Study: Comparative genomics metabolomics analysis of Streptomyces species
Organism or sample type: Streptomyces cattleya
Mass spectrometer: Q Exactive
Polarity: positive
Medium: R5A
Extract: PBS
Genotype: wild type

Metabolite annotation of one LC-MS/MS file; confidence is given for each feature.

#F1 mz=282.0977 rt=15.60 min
120.081; 100% [C8H10N+] | 236.092; 18% [C12H14NO4+ (CH2O2 lost)] | 166.086; 13% [C9H12NO2+] | 190.087; 7% [C11H12NO2+ (C2H4O4 lost)] | 282.101; 5% [C13H16NO6+ precursor] | 88.040; 4% [C3H6NO2+] | 89.024; 4%
Annotation?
Ion C13H16NO6+, likely [M+H]+ of C13H15NO6; structure open. Class: Carboxylic acids and derivatives. Confidence 0.98.
Candidates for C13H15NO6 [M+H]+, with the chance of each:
- O=C(CC(O)C(=O)O)NC(Cc1ccccc1)C(=O)O (in silico) 0.18
- O=C(O)CC(O)C(=O)NC(Cc1ccccc1)C(=O)O (in silico) 0.05
- other 0.77

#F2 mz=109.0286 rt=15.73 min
81.034; 100% [C5H5O+ (CO lost)] | 109.029; 29% [C6H5O2+ precursor] | 86.007; 12% | 81.070; 6% | 79.055; 4%
Best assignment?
Ion formula C6H5O2+; adduct and structure open. Confidence 1.00.
Candidates, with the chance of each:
- 1,4-benzoquinone, O=C1C=CC(=O)C=C1 as [M+H]+ 0.23
- 1,2-Benzoquinone, O=C1C=CC=CC1=O as [M+H]+ 0.15
- 5-Hydroxymethyl-2-furancarboxaldehyde, O=Cc1ccc(CO)o1 as [M+H-H2O]+ 0.14
- Pyrogallol, Oc1cccc(O)c1O as [M+H-H2O]+ 0.04
- Hydroxyquinol, Oc1ccc(O)c(O)c1 as [M+H-H2O]+ 0.03
- other 0.41

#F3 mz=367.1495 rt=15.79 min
188.071; 100% [C11H10NO2+] | 146.060; 77% [C9H8NO+] | 367.149; 29% [C17H23N2O7+ precursor] | 132.081; 26% [C9H10N+] | 144.081; 19% [C10H10N+] | 118.065; 17% [C8H8N+] | 132.029; 16% | 180.087; 11% [C6H14NO5+] | 158.084; 8% | 321.144; 7% [C16H21N2O5+ (CH2O2 lost)] | 236.076; 5% [C8H14NO7+] | 86.024; 5% | 170.061; 5% [C11H8NO+] | 205.098; 4% | 117.055; 4% | 86.097; 4% | 99.044; 4% | 145.077; 3% | 84.081; 3%
What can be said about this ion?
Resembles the [M+H]+ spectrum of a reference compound (O=C(O)CCCC(NC(Cc1c[nH]c2ccccc12)C(=O)O)C(=O)O, m/z 349.1394); the precursor differs by +H2O. 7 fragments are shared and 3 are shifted. That gives C17H23N2O7+. Probably water added: a hydrated form, or a less dehydrated ion of the same compound; the site is not known. Treat the relationship as a lead only.

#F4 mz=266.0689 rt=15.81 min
206.048; 100% [C7H12NO4S+ (C2H4O2 lost)] | 266.069; 100% [C9H16NO6S+ precursor] | 236.059; 79% [C8H14NO5S+ (CH2O lost)] | 164.038; 23% [C5H10NO3S+] | 98.061; 14% [C5H8NO+] | 208.064; 8% [C7H14NO4S+ (C2H2O2 lost)] | 225.037; 8% | 162.022; 8% [C5H8NO3S+] | 220.134; 7% | 72.081; 5% [C4H10N+] | 174.128; 5% | 220.097; 5% | 100.076; 5% [C5H10NO+] | 70.066; 4% [C4H8N+] | 152.038; 4% [C4H10NO3S+] | 84.045; 4% | 180.069; 4% | 190.053; 4% | 115.039; 4% | 84.081; 3%
What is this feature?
Ion formula C9H16NO6S+; adduct and structure open. Confidence 0.96.

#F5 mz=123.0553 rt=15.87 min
79.018; 100% [C5H3O+ (CH4N2 lost)] | 88.024; 39% | 123.055; 28% [C6H7N2O+ precursor] | 70.013; 20% | 100.025; 6% | 95.050; 5% | 80.050; 4% [C5H6N+ (HNCO lost)]
Which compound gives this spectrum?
Ion C6H7N2O+, likely [M+H]+ of C6H6N2O; structure open. Class: Pyridines and derivatives. Confidence 0.94.
Candidates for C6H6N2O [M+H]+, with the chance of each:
- Nicotinamide, NC(=O)c1cccnc1 0.26
- other 0.74

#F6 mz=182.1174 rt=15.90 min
111.044; 100% [C6H7O2+ (C4H9N lost)] | 182.117; 40% [C10H16NO2+ precursor] | 83.050; 31% [C5H7O+ (C5H9NO lost)] | 154.086; 21% [C8H12NO2+ (C2H4 lost)] | 72.081; 17% [C4H10N+] | 136.076; 11% [C8H10NO+ (C2H6O lost)] | 154.050; 10% | 164.107; 7% [C10H14NO+ (H2O lost)] | 154.098; 7% | 116.972; 7% | 164.017; 7% | 112.967; 6% | 70.066; 6% [C4H8N+] | 177.007; 5% | 122.060; 5% [C7H8NO+ (C3H8O lost)] | 176.981; 5% | 123.056; 5% | 110.097; 5% [C7H12N+ (C3H4O2 lost)] | 139.075; 5% [C8H11O2+ (C2H5N lost)] | 176.947; 4% | 130.977; 4% | 110.060; 4% [C6H8NO+ (C4H8O lost)] | 117.991; 4% | 164.071; 4% | 140.071; 4% [C7H10NO2+ (C3H6 lost)] | 136.112; 4% | 97.077; 4% | 158.996; 4% | 126.055; 4% | 80.050; 4% | 95.050; 4% | 136.001; 4% | 139.988; 3% | 112.076; 3% | 118.968; 3% | 172.069; 3%
What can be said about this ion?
Ion C10H16NO2+, likely [M+H]+ of C10H15NO2; structure open. Confidence 0.83.
Candidates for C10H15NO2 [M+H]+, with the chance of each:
- 5-(1-Pyrrolidinylmethyl)-2-furanmethanol, OCc1ccc(CN2CCCC2)o1 0.09
- [5-[(but-3-enylamino)methyl]furan-2-yl]methanol, C=CCCNCc1ccc(CO)o1 0.09
- other 0.82
